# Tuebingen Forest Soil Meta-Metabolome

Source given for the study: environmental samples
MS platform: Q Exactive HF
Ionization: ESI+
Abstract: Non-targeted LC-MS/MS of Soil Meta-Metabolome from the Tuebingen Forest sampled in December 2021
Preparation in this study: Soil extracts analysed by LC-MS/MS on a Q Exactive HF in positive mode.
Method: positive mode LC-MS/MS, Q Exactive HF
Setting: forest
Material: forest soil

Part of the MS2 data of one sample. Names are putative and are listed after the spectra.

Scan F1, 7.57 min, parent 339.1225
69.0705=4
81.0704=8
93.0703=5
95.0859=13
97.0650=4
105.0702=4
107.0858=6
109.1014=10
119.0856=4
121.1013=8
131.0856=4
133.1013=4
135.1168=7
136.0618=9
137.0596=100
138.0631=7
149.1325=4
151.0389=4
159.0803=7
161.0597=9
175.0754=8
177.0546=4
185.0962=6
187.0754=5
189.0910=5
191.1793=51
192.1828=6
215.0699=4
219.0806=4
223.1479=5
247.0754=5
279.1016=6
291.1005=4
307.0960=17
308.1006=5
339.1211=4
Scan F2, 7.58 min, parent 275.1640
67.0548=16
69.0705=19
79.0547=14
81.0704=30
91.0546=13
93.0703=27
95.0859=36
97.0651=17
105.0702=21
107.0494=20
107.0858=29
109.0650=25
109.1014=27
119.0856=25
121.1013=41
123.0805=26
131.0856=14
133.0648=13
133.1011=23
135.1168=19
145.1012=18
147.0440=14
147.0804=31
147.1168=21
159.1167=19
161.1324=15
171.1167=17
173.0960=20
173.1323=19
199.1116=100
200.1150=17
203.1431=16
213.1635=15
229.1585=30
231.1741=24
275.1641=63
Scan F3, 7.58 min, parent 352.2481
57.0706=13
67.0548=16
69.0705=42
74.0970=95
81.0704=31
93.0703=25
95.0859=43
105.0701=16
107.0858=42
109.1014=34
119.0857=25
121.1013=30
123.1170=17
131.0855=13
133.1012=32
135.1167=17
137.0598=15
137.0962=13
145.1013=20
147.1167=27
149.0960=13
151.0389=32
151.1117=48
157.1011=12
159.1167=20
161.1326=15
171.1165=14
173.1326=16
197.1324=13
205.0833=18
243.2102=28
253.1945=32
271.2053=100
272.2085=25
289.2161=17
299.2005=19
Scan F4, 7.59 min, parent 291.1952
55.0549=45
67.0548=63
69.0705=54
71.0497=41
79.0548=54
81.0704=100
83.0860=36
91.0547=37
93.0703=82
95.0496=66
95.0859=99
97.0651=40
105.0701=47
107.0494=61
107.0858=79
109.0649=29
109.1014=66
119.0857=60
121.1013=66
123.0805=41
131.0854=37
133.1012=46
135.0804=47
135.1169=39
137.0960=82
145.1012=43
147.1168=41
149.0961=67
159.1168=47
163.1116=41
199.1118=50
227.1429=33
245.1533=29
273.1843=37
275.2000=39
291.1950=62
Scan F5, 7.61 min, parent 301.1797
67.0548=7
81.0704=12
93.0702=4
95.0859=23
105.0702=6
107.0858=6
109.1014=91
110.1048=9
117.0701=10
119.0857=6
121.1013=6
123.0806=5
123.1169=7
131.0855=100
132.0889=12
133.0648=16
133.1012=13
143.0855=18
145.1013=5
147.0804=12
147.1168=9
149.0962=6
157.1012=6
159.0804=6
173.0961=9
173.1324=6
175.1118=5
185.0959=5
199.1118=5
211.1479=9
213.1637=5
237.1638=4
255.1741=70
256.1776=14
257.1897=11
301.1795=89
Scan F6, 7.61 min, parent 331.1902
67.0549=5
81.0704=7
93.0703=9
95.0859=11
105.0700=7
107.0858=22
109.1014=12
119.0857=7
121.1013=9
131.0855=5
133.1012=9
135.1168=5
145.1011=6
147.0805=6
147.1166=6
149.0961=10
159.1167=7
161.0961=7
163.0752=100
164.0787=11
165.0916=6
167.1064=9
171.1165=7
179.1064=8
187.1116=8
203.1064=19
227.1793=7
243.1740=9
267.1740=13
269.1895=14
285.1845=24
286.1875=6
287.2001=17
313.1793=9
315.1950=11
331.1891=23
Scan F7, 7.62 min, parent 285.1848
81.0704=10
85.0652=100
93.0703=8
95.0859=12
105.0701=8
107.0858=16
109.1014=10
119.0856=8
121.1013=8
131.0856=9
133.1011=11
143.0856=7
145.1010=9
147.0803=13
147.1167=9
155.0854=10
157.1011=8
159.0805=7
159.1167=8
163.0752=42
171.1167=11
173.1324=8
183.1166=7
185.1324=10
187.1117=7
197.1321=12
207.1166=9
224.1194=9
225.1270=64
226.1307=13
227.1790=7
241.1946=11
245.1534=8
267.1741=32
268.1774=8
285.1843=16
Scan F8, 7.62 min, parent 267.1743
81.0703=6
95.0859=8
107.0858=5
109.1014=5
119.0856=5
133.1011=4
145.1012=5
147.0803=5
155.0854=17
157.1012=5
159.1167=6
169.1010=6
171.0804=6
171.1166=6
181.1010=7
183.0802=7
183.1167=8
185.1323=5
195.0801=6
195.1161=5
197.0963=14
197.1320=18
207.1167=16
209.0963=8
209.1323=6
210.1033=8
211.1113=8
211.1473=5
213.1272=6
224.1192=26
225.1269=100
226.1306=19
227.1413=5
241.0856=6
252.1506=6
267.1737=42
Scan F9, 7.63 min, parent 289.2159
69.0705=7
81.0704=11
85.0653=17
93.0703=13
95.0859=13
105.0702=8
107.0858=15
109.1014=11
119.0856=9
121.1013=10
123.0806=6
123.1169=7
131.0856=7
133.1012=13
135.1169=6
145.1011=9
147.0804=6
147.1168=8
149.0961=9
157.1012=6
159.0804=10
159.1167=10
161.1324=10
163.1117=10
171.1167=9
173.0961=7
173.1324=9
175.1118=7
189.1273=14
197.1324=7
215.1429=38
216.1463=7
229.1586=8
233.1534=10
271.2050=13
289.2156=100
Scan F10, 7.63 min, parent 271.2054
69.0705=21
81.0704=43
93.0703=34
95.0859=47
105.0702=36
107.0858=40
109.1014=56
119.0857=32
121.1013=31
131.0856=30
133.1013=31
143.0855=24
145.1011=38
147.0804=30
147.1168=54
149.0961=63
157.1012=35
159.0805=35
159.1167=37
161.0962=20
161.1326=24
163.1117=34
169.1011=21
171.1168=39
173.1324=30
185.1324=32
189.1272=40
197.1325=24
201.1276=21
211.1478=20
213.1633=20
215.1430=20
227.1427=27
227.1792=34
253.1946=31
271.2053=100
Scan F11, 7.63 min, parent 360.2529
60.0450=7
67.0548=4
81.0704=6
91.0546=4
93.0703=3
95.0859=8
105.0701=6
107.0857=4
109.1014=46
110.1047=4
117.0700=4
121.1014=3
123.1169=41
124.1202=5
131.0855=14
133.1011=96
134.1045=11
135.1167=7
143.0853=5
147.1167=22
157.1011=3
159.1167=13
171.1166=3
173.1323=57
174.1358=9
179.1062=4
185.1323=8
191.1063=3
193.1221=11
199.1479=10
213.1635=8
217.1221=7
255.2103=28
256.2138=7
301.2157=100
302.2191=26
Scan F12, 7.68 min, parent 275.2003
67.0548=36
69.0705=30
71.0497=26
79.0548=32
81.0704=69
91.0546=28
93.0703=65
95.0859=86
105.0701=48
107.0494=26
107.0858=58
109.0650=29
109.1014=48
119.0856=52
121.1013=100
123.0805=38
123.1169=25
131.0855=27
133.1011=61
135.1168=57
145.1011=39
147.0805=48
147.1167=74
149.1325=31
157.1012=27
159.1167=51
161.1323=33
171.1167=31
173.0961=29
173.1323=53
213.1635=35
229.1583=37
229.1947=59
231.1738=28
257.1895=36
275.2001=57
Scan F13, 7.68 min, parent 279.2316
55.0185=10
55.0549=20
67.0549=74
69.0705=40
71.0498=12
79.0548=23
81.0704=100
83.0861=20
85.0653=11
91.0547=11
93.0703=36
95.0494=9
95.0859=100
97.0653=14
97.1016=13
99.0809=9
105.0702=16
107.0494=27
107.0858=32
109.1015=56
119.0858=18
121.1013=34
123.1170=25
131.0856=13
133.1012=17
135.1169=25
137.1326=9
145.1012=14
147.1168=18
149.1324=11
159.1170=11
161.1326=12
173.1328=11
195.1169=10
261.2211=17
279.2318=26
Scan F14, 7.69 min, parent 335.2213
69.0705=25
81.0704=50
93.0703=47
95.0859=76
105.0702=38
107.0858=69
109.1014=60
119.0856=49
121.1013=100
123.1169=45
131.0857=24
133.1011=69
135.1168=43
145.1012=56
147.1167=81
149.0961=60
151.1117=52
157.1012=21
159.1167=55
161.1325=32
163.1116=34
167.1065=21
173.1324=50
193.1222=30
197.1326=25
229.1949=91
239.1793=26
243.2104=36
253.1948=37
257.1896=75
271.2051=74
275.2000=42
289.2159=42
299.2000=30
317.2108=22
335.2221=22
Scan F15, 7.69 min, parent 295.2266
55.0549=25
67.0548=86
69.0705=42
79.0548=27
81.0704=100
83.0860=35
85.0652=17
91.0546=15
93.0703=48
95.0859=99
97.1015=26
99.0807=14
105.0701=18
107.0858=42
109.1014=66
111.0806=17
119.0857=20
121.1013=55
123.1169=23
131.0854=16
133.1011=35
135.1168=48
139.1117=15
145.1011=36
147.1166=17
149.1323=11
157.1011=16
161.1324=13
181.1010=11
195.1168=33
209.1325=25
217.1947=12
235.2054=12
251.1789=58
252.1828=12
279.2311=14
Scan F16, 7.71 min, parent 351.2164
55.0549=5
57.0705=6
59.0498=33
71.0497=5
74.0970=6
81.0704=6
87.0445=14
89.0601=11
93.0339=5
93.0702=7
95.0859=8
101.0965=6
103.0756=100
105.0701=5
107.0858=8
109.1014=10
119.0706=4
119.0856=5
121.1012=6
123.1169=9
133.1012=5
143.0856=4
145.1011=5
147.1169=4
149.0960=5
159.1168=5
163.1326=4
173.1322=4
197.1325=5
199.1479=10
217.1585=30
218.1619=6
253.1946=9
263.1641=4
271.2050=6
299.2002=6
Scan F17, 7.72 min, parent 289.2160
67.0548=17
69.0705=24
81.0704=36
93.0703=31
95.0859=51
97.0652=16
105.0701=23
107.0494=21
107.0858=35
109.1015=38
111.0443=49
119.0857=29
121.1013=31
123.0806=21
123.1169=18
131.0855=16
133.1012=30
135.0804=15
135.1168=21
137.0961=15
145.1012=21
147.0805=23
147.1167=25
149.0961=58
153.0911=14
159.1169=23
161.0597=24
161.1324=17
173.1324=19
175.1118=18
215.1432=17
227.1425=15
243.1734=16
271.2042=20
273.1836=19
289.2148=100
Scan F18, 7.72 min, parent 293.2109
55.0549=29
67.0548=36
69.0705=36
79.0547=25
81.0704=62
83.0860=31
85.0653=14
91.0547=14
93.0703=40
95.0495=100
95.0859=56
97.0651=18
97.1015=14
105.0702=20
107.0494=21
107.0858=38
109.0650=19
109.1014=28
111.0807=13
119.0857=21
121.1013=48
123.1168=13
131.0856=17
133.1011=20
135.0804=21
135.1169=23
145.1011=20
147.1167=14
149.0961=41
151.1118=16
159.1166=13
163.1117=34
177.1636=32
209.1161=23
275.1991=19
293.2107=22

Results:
F1 (339.1225): Composition C20H19O5+; not identified further.
F2 (275.1640): Ion C17H23O3+, likely [M+H]+ of C17H22O3; structure open.
Ranked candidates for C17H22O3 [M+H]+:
Podocarpic acid, CC1(C(=O)O)CCCC2(C)c3cc(O)ccc3CCC12 0.23
13-Hydroxy-8,11,13-podocarpatrien-18-oic acid, CC1(C(=O)O)CCCC2(C)c3ccc(O)cc3CCC12 0.04
not listed 0.73
F3 (352.2481): Assigned ions: 271.2053 C19H27O+, 151.1117 C10H15O+, 95.0859 C7H11+. Composition C20H34NO4+; not identified further.
F4 (291.1952): Composition C18H27O3+; not identified further.
F5 (301.1797): Main product ions: 255.1741 C18H23O+, 143.0855 C11H11+, 109.1014 C8H13+, 95.0859 C7H11+. Composition C19H25O3+; not identified further.
F6 (331.1902): Assigned ions: 285.1845 C19H25O2+, 163.0752 C10H11O2+. Composition C20H27O4+; not identified further.
F7 (285.1848): Composition C19H25O2+; not identified further.
F8 (267.1743): Composition C19H23O+; not identified further.
F9 (289.2159): Main product ions: 215.1429 C15H19O+, 189.1273 C13H17O+, 107.0858 C8H11+, 85.0653 C5H9O+. Composition C19H29O2+; not identified further.
F10 (271.2054): Composition C19H27O+; not identified further.
F11 (360.2529): Composition C22H34NO3+; not identified further. Class: Prenol lipids.
F12 (275.2003): Composition C18H27O2+; not identified further.
F13 (279.2316): Composition C18H31O2+; not identified further. Class: Fatty Acyls.
F14 (335.2213): Ion C20H31O4+, likely [M+H]+ of C20H30O4; structure open.
Ranked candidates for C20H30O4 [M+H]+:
CC1(C(=O)O)CCCC2(C)C3CCC4CC3(CCC12)CC4C(=O)O 0.08
C=CC1(C)CC(O)C2(CCC3C(C)(C(=O)O)CCCC3(C)C2=O)C1 0.06
Agathic acid, C=C1CCC2C(C)(C(=O)O)CCCC2(C)C1CCC(C)=CC(=O)O 0.04
CC1(O)C(=O)C23CCC4C(C)(C(=O)O)CCCC4(C)C2CCC1C3 0.04
not listed 0.78
F15 (295.2266): Composition C18H31O3+; not identified further.
F16 (351.2164): Fragment formulas: 103.0756 C5H11O2+, 59.0498 C3H7O+. Ion C20H31O5+, likely [M+H]+ of C20H30O5; structure open.
F17 (289.2160): Composition C19H29O2+; not identified further.
F18 (293.2109): Assigned ions: 107.0858 C8H11+, 95.0859 C7H11+, 95.0495 C6H7O+, 93.0703 C7H9+, 81.0704 C6H9+, 69.0705 C5H9+. Composition C18H29O3+; not identified further.
